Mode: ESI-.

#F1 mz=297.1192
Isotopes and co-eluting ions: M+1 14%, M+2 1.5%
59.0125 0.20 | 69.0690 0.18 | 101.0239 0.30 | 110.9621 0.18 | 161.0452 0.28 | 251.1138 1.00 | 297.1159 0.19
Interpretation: The ion is C11H21O9-. RT 317 s. CE 30.

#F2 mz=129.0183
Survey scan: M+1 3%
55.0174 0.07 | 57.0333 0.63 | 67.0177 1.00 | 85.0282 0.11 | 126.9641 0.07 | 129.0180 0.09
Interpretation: The ion is C5H5O4-. RT 313 s. CE 30.

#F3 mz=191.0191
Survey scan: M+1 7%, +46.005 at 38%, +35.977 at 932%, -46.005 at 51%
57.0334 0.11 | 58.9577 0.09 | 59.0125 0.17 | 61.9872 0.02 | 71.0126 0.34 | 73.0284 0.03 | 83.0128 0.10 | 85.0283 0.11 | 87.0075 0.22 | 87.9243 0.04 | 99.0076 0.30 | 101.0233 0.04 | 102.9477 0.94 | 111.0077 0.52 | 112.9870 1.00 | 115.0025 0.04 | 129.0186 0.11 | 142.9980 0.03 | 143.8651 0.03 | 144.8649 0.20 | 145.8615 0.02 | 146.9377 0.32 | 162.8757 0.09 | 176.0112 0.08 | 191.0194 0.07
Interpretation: The ion is C6H7O7-. RT 316 s. CE 30.

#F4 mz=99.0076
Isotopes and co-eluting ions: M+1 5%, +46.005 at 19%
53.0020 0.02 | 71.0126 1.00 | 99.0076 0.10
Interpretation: The ion is C4H3O3-. RT 321 s. CE 30.

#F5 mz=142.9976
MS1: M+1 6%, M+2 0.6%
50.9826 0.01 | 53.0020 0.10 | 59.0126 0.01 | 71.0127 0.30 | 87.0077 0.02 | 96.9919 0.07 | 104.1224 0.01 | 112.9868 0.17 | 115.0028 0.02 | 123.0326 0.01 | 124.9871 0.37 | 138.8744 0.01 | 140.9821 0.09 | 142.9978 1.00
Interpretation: The ion is C5H3O5-. RT 321 s. CE 30.

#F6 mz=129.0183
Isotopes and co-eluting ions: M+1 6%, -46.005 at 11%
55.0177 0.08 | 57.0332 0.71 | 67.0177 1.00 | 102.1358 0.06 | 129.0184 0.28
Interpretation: The ion is C5H5O4-. RT 317 s. CE 30.

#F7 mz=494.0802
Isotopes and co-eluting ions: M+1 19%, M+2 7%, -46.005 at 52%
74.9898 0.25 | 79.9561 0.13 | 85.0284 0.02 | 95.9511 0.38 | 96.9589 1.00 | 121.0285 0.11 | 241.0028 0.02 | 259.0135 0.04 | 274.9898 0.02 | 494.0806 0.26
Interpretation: The ion is C18H24NO11S2-. RT 314 s. CE 30.

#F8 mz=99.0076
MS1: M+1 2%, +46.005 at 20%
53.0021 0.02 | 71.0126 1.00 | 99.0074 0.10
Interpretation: The ion is C4H3O3-. RT 317 s. CE 30.

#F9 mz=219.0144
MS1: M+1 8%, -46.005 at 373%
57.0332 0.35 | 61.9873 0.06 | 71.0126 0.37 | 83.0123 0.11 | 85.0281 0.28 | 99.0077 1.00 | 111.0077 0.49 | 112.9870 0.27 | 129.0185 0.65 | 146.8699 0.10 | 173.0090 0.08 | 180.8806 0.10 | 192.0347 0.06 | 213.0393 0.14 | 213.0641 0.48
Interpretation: The ion is C7H7O8-. RT 314 s. CE 30.

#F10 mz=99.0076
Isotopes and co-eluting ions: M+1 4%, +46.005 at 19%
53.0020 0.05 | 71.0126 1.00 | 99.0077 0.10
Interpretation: The ion is C4H3O3-. RT 314 s. CE 30.

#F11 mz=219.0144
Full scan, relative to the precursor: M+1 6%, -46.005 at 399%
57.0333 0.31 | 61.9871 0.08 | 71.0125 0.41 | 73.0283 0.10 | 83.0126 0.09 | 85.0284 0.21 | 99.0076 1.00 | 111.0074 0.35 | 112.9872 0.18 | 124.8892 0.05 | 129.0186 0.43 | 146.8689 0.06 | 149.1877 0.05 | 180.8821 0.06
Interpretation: The ion is C7H7O8-. RT 318 s. CE 30.

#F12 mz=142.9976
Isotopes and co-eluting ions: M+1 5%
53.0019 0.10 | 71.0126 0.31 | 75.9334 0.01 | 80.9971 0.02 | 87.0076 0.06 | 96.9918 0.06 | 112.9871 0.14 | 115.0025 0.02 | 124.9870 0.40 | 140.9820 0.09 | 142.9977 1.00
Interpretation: The ion is C5H3O5-. RT 317 s. CE 30.

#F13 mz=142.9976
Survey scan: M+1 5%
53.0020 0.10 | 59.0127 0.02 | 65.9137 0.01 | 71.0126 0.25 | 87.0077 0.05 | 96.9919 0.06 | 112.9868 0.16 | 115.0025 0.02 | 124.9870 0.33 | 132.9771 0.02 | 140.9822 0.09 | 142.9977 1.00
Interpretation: The ion is C5H3O5-. RT 314 s. CE 30.

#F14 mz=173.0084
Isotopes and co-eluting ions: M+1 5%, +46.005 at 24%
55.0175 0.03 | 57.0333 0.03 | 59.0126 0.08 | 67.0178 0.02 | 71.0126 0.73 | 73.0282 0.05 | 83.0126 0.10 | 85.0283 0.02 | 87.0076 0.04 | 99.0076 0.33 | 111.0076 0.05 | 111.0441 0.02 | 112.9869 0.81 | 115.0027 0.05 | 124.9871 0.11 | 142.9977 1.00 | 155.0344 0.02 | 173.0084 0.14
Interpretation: [M-H]-, C6H6O6, O=C1OC(C(O)CO)C(=O)C1=O, Dehydroascorbic acid [level 2]. Belongs to Lactones. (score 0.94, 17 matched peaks). RT 316 s. CE 30.

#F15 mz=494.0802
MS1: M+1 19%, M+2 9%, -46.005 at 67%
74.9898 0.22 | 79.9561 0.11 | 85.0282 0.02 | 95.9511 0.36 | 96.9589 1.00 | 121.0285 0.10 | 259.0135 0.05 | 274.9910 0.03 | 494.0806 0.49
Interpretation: The ion is C18H24NO11S2-. RT 318 s. CE 30.

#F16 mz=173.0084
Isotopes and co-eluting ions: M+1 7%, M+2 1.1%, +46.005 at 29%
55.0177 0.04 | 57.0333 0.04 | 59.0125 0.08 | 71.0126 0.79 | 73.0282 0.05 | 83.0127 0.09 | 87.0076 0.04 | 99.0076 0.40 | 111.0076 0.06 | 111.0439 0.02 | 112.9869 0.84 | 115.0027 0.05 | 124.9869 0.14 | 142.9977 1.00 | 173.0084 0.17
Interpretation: [M-H]-, C6H6O6, O=C1OC(C(O)CO)C(=O)C1=O, Dehydroascorbic acid [level 2]. (Lactones). RT 320 s. CE 30.

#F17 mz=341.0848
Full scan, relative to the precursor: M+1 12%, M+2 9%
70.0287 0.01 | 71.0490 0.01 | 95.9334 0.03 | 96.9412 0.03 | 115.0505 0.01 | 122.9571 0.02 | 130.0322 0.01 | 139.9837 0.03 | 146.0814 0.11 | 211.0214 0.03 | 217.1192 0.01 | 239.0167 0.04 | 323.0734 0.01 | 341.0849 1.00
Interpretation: Ion C11H21N2O6S2-, likely [M-H]- of C11H22N2O6S2; structure open. Class: Carboxylic acids and derivatives. RT 315 s. CE 30.
Candidates for C11H22N2O6S2 [M-H]-, with the chance of each: CC(C)(CO)C(O)C(=O)NCCC(=O)NCCS(=O)(=O)S (in silico) 0.12 | other 0.88

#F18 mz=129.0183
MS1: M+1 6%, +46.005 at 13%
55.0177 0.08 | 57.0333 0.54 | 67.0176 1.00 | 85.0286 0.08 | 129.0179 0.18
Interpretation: The ion is C5H5O4-. RT 321 s. CE 30.

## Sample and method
Organism or sample type: Arabidopsis thaliana
Acquired on: Thermo Q Exactive HF hybrid Orbitrap
Preparation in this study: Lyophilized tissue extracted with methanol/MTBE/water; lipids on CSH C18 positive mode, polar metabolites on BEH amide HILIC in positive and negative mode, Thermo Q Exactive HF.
Method: HILIC amide, negative mode
Material: plant tissue
Project: Arabidopsis Nit1 knockout metabolomics
